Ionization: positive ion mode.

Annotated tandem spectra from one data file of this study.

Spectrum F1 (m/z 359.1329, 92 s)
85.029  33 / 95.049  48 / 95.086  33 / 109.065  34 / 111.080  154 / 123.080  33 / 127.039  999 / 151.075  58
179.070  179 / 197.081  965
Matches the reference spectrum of sweroside. Formula C16H22O9, ion [M+H]+, structure C=CC1C(OC2OC(CO)C(O)C(O)C2O)OC=C2C(=O)OCCC21. Regioisomers cannot be ruled out by MS2.

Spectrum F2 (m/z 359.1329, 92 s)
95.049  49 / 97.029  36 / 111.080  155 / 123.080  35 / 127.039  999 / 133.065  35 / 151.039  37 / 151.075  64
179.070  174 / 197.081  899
C16H22O9, seen as [M+H]+. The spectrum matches sweroside, C=CC1C(OC2OC(CO)C(O)C(O)C2O)OC=C2C(=O)OCCC21 (MSI level 2). A positional isomer or stereoisomer could give the same spectrum.

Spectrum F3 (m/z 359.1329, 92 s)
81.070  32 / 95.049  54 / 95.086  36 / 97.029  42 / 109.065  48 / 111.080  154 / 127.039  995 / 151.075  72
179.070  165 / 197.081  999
Neutral formula C16H22O9 ([M+H]+); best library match sweroside, SMILES C=CC1C(OC2OC(CO)C(O)C(O)C2O)OC=C2C(=O)OCCC21. A positional isomer or stereoisomer could give the same spectrum.

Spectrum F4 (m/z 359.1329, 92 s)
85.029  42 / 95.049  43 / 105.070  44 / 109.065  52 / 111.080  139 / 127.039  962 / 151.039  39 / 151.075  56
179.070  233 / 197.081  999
[M+H]+ of sweroside (C16H22O9); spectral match. C=CC1C(OC2OC(CO)C(O)C(O)C2O)OC=C2C(=O)OCCC21 Stereochemistry is not determined.

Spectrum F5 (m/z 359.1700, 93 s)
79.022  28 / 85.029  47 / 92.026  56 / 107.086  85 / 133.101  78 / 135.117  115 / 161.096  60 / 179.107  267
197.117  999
Ion formula C17H27O8+; adduct and structure open. Likely class: Organooxygen compounds.

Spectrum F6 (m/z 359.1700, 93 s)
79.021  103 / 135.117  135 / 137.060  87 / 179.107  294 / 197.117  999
Ion C17H27O8+, likely [M+H]+ of C17H26O8; structure open.
Ranked candidates for C17H26O8 [M+H]+: 31% CC1(C)CC(OC2OC(CO)C(O)C(O)C2O)CC2(C)OC(=O)C=C12 | 69% other

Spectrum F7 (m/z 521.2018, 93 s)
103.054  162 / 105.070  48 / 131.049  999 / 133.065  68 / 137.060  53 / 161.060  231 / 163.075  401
Ion formula C26H33O11+; adduct and structure open.

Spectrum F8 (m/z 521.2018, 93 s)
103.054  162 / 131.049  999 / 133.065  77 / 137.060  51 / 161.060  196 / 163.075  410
Ion formula C26H33O11+; adduct and structure open.

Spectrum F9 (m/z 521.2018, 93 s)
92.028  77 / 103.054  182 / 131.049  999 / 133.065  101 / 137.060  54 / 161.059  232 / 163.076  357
Ion formula C26H33O11+; adduct and structure open.

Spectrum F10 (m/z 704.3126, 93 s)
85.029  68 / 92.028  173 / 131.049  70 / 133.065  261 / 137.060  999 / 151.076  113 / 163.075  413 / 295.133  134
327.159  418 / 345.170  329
Ion C32H50NO16+, likely [M+NH4]+ of C32H46O16; structure open.
Ranked candidates for C32H46O16 [M+NH4]+: 30% Secoisolariciresinol diglucoside, COc1cc(CC(COC2OC(CO)C(O)C(O)C2O)C(COC2OC(CO)C(O)C(O)C2O)Cc2ccc(O)c(OC)c2)ccc1O | 5% COc1cc(CC(C)(OC2OC(CO)C(O)C(O)C2O)C(C)(Cc2ccc(O)c(OC)c2)OC2OC(CO)C(O)C(O)C2O)ccc1O | 65% other

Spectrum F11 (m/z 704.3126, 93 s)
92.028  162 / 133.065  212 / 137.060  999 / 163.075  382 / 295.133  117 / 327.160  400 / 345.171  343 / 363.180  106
Ion C32H50NO16+, likely [M+NH4]+ of C32H46O16; structure open.
Ranked candidates for C32H46O16 [M+NH4]+: 30% Secoisolariciresinol diglucoside, COc1cc(CC(COC2OC(CO)C(O)C(O)C2O)C(COC2OC(CO)C(O)C(O)C2O)Cc2ccc(O)c(OC)c2)ccc1O | 5% COc1cc(CC(C)(OC2OC(CO)C(O)C(O)C2O)C(C)(Cc2ccc(O)c(OC)c2)OC2OC(CO)C(O)C(O)C2O)ccc1O | 65% other

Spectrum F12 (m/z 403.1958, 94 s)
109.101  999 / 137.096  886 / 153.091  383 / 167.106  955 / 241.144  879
Tentative composition C19H31O9+.

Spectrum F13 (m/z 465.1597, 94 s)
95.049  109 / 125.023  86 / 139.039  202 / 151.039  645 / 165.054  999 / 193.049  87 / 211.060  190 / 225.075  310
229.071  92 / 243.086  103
Ion formula C19H29O13+; adduct and structure open. Likely class: Prenol lipids.

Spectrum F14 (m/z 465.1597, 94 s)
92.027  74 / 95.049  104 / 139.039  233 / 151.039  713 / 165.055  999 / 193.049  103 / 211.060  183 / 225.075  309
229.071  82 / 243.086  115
Ion formula C19H29O13+; adduct and structure open.

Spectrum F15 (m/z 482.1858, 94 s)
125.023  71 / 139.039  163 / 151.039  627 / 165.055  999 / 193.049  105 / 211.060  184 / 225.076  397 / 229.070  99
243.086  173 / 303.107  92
Neutral formula C19H28O13 ([M+NH4]+); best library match Diderroside, SMILES COC(=O)C1=COC(OC2OC(CO)C(O)C(O)C2O)C(C(C)OC(C)=O)C1CC(=O)O. Isomers are not excluded.

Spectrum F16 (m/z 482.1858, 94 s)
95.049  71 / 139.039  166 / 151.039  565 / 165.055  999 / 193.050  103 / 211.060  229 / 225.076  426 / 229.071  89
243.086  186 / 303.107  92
[M+NH4]+, C19H28O13, COC(=O)C1=COC(OC2OC(CO)C(O)C(O)C2O)C(C(C)OC(C)=O)C1CC(=O)O, Diderroside [level 2] No standard was run, so an isomer is possible.

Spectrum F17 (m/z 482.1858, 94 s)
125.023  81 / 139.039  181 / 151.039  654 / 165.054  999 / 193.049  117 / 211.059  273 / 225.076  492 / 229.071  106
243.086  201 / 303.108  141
Putatively Diderroside (C19H28O13, [M+NH4]+): OC1C(OC2OC=C(C(=O)OC)C(CC(=O)O)C2C(C)OC(C)=O)OC(CO)C(O)C1O Stereochemistry is not determined.

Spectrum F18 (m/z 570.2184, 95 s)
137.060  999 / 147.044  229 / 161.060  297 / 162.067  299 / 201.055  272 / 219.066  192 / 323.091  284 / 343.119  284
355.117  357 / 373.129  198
Ion C26H36NO13+, likely [M+NH4]+ of C26H32O13; structure open.
Ranked candidates for C26H32O13 [M+NH4]+: 8% COc1cc(C=CC(=O)O)ccc1OC(CO)C(O)c1ccc(OC2OC(CO)C(O)C(O)C2O)c(OC)c1 | 5% COc1cc(C(OC2OC(CO)C(O)C(O)C2O)C(CO)Oc2ccc(C=CC(=O)O)cc2OC)ccc1O (in silico) | 87% other

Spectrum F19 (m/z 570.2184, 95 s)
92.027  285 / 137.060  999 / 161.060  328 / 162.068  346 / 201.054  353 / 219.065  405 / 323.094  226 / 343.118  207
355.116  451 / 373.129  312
Ion C26H36NO13+, likely [M+NH4]+ of C26H32O13; structure open.

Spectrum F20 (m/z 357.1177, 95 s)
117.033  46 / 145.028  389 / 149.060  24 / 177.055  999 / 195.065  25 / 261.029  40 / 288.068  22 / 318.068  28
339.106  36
Ion formula C16H21O9+; adduct and structure open.

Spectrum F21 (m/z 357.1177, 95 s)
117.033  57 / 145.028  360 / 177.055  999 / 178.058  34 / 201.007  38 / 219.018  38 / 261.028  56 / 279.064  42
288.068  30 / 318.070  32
Ion C16H21O9+, likely [M+H]+ of C16H20O9; structure open.
Ranked candidates for C16H20O9 [M+H]+: 20% Feruloyl Hexoside, COc1cc(C=CC(=O)OC2OC(CO)C(O)C(O)C2O)ccc1O | 8% HY-N2723, COc1cc(C=CC(=O)OCC2OC(O)C(O)C(O)C2O)ccc1O | 72% other

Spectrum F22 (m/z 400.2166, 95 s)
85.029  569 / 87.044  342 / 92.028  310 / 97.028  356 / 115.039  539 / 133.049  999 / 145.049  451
Ion C16H34NO10+, likely [M+NH4]+ of C16H30O10; structure open.
Ranked candidates for C16H30O10 [M+NH4]+: 13% CC(C)CCOC1OC(COC2OCC(O)C(O)C2O)C(O)C(O)C1O | 7% CCCCCOC1OC(COC2OCC(O)C(O)C2O)C(O)C(O)C1O (in silico) | 80% other

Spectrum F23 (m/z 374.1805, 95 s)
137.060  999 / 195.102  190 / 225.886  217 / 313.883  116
Ion C17H28NO8+, likely [M+NH4]+ of C17H24O8; structure open. Likely class: Organooxygen compounds.
Ranked candidates for C17H24O8 [M+NH4]+: 48% Zingerone I(2)-glucopyranoside, COc1cc(CCC(C)=O)ccc1OC1OC(CO)C(O)C(O)C1O | 52% other

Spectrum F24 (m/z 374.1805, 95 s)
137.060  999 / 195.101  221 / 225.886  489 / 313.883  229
Ion C17H28NO8+, likely [M+NH4]+ of C17H24O8; structure open.
Ranked candidates for C17H24O8 [M+NH4]+: 48% Zingerone I(2)-glucopyranoside, COc1cc(CCC(C)=O)ccc1OC1OC(CO)C(O)C(O)C1O | 52% other

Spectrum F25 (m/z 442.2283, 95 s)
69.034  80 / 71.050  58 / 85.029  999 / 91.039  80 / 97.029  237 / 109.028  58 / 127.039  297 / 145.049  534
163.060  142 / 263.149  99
Ion C18H36NO11+, likely [M+NH4]+ of C18H32O11; structure open. Likely class: Fatty Acyls.

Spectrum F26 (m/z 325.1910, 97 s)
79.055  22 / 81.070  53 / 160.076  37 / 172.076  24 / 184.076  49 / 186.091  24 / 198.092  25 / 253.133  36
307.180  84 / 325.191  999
Neutral formula C20H24N2O2 ([M+H]+); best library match Quinidine, SMILES C=CC1CN2CCC1CC2C(O)c1ccnc2ccc(OC)cc12.

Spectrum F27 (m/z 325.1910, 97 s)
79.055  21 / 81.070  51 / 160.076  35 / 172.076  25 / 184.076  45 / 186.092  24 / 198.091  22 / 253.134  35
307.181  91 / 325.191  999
Quinidine, C20H24N2O2, [M+H]+, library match (level 2). SMILES C=CC1CN2CCC1CC2C(O)c1ccnc2ccc(OC)cc12 Stereochemistry is not determined.

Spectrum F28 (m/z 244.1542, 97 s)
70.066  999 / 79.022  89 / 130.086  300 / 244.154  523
Ion formula C12H22NO4+; adduct and structure open. Likely class: Carboxylic acids and derivatives.

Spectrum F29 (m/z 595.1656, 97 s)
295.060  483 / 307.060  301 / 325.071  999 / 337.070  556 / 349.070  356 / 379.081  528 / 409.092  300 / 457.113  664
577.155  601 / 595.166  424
Level 2: Vicenin 2 | C27H30O15 | [M+H]+ | O=c1cc(-c2ccc(O)cc2)oc2c(C3OC(CO)C(O)C(O)C3O)c(O)c(C3OC(CO)C(O)C(O)C3O)c(O)c12 Alternative with the same formula: 5,7-dihydroxy-3-(4-hydroxyphenyl)-6,8-bis[3,4,5-trihydroxy-6-(hydroxymethyl)oxan-2-yl]chromen-4-one (O=c1c(-c2ccc(O)cc2)coc2c(C3OC(CO)C(O)C(O)C3O)c(O)c(C3OC(CO)C(O)C(O)C3O)c(O)c12).

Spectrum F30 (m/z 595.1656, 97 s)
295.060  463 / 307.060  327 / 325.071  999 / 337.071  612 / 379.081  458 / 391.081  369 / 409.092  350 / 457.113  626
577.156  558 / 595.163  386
Level 2: Vicenin 2 | C27H30O15 | [M+H]+ | O=c1cc(-c2ccc(O)cc2)oc2c(C3OC(CO)C(O)C(O)C3O)c(O)c(C3OC(CO)C(O)C(O)C3O)c(O)c12 Could also be 5,7-dihydroxy-3-(4-hydroxyphenyl)-6,8-bis[3,4,5-trihydroxy-6-(hydroxymethyl)oxan-2-yl]chromen-4-one (O=c1c(-c2ccc(O)cc2)coc2c(C3OC(CO)C(O)C(O)C3O)c(O)c(C3OC(CO)C(O)C(O)C3O)c(O)c12).
